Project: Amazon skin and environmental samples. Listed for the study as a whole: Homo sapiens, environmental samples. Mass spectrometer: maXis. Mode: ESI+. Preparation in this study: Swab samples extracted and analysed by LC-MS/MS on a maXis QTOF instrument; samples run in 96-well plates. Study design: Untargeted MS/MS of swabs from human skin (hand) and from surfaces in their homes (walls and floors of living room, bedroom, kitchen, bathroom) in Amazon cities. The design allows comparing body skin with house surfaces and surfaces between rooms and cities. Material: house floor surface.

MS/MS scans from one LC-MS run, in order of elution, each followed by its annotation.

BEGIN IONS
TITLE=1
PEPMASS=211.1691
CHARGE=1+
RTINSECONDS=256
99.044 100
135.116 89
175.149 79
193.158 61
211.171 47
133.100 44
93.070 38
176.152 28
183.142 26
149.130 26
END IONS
Composition C13H23O2+; not identified further. Estimated probability 0.99.

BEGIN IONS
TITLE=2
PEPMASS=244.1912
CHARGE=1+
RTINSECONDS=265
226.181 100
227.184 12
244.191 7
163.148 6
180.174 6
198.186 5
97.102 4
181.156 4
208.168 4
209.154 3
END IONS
Ion C13H26NO3+, likely [M+H]+ of C13H25NO3; structure open. Estimated probability 0.96.

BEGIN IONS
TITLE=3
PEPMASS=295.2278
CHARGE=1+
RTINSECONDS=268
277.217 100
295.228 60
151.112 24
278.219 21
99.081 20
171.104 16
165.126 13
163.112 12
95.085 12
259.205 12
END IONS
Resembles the [M+H]+ spectrum of FA 18:2;O (m/z 297.2424); the precursor differs by -H2. Ion C18H31O3+, neutral C18H30O3. The link is tentative.

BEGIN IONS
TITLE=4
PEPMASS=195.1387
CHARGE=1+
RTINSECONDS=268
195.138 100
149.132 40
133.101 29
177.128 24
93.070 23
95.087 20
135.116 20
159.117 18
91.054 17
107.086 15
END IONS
Composition C12H19O2+; not identified further. Estimated probability 1.00.

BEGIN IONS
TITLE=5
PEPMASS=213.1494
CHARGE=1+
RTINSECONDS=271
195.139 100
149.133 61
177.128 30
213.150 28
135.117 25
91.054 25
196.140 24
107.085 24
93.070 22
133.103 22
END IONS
Main product ions: 195.139 C12H19O2+, 149.133 C11H17+. Composition C12H21O3+; not identified further. Estimated probability 1.00.

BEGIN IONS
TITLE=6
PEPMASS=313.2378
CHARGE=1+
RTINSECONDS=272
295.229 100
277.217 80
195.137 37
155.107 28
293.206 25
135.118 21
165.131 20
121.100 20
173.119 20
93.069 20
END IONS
Main product ions: 295.229 C18H31O3+, 277.217 C18H29O2+, 195.137 C12H19O2+, 155.107 C9H15O2+. Composition C18H33O4+; not identified further. Estimated probability 0.99.

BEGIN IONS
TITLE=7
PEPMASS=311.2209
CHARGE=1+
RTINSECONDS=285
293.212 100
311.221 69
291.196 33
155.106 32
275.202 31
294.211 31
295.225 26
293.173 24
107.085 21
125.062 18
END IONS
Best ion formula, uncertain: C18H31O4+. Estimated probability 0.81.

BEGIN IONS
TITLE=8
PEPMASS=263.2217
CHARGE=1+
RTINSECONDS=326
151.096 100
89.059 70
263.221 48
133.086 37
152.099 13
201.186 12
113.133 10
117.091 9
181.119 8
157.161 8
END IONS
Ion C14H31O4+, likely [M+H]+ of C14H30O4; structure open. Estimated probability 0.95.
Structure candidates for C14H30O4 [M+H]+, most likely first: 50% 2-[2-(2-octoxyethoxy)ethoxy]ethanol, CCCCCCCCOCCOCCOCCO | 4% 2-[2-[2-(2-ethylhexoxy)ethoxy]ethoxy]ethanol, CCCCC(CC)COCCOCCOCCO | 46% not listed
